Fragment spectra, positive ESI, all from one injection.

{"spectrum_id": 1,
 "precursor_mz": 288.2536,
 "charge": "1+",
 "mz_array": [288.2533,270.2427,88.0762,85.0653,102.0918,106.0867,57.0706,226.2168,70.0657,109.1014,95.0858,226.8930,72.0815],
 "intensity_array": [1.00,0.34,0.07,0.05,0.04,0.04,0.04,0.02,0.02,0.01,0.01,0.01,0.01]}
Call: Ion formula C16H34NO3+; adduct and structure open. Confidence 1.00. Retention time: 352 s.
Peak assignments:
  288.2533 C16H34NO3+ (precursor)
  270.2427 C16H32NO2+ (loss of H2O)
  226.2168 C14H28NO+ (loss of C2H6O2)
  106.0867 C4H12NO2+
  102.0918 C5H12NO+
  88.0762 C4H10NO+
  85.0653 C5H9O+
  70.0657 C4H8N+
  57.0706 C4H9+

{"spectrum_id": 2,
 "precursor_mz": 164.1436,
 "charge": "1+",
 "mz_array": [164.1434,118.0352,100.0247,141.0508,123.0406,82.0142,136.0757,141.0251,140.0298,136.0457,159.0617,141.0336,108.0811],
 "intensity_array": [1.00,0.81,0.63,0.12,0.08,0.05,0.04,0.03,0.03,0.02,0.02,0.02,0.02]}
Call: Unknown. Retention time: 353 s.

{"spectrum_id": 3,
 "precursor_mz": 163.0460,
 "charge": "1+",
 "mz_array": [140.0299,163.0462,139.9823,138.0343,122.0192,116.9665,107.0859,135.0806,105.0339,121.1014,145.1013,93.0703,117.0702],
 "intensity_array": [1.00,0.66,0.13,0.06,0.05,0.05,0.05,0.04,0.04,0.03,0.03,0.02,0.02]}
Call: No confident match or formula. Retention time: 354 s.

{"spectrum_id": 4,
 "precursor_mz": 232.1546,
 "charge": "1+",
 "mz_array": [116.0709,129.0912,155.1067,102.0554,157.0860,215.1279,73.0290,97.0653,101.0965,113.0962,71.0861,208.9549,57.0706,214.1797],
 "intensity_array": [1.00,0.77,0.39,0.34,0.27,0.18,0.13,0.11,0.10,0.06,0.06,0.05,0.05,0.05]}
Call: Ion formula C11H22NO4+; adduct and structure open. Confidence 0.97. Retention time: 352 s.
Peak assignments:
  215.1279 C11H19O4+ (loss of NH3)
  157.0860 C8H13O3+ (loss of C3H9NO)
  155.1067 C9H15O2+ (loss of C2H7NO2)
  129.0912 C7H13O2+
  116.0709 C5H10NO2+
  113.0962 C7H13O+
  102.0554 C4H8NO2+
  101.0965 C6H13O+
  97.0653 C6H9O+
  73.0290 C3H5O2+
  71.0861 C5H11+
  57.0706 C4H9+

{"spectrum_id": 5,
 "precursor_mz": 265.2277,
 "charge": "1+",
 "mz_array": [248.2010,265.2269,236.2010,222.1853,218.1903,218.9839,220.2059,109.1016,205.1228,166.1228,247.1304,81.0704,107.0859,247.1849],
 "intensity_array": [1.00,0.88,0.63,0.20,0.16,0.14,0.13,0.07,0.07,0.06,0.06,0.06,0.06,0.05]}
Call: Ion formula probably C16H29N2O+. Confidence 0.59. Retention time: 349 s.
Peak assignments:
  265.2269 C16H29N2O+ (precursor)
  248.2010 C16H26NO+ (loss of NH3)
  236.2010 C15H26NO+ (loss of CH3N)
  222.1853 C14H24NO+ (loss of C2H5N)
  220.2059 C15H26N+ (loss of CH3NO)
  218.1903 C15H24N+ (loss of CH5NO)
  166.1228 C10H16NO+ (loss of C6H13N)
  109.1016 C8H13+
  107.0859 C8H11+
  81.0704 C6H9+

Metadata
Source given for the study: environmental samples
Study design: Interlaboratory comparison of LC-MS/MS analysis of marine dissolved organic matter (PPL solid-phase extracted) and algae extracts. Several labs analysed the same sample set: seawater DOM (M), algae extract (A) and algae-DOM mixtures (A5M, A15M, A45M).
Sample: extract: PPL solid-phase extraction; material: algae extract; method: laboratory 7
Study: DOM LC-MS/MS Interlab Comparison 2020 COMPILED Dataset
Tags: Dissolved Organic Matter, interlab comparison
